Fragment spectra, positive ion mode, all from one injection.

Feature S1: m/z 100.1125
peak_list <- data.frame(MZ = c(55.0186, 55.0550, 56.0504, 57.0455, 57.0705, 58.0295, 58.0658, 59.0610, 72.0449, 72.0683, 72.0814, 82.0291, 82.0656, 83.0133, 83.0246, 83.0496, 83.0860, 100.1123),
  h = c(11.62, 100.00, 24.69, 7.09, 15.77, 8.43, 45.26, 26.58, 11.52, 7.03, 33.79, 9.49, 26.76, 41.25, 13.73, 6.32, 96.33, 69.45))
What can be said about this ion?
Ion C6H14N+, likely [M+H]+ of C6H13N; structure open. Retention 8.9 min.
Peak assignments: 55.0550 = C4H7+ (C2H7N lost) | 56.0504 = C3H6N+ (C3H8 lost) | 57.0705 = C4H9+ (C2H5N lost) | 58.0658 = C3H8N+ (C3H6 lost) | 72.0814 = C4H10N+ (C2H4 lost) | 83.0860 = C6H11+ (NH3 lost) | 100.1123 = precursor

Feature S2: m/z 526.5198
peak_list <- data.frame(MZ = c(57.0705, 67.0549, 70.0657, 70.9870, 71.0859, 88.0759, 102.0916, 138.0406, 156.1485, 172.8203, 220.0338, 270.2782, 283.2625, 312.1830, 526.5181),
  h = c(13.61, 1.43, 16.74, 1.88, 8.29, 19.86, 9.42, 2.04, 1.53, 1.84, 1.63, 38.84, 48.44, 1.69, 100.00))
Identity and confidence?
Composition C33H68NO3+; not identified further. Retention 9.0 min.
Peak assignments: 57.0705 = C4H9+ | 71.0859 = C5H11+ | 270.2782 = C17H36NO+ | 283.2625 = C18H35O2+ | 526.5181 = precursor

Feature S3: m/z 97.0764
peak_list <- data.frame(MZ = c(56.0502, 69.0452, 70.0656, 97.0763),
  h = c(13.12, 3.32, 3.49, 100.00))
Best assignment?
Composition C5H9N2+; not identified further. Retention 8.7 min.
Peak assignments: 56.0502 = C3H6N+ (C2H3N lost) | 69.0452 = C3H5N2+ (C2H4 lost) | 70.0656 = C4H8N+ (HCN lost) | 97.0763 = precursor

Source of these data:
Acquired on: Q Exactive Plus
Method: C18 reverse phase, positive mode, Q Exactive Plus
Setting: city: Binger
Extract: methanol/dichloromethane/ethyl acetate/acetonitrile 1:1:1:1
Material: backyard soil
State: OK
Dataset: Universtiy of Oklahoma USA soils 2019
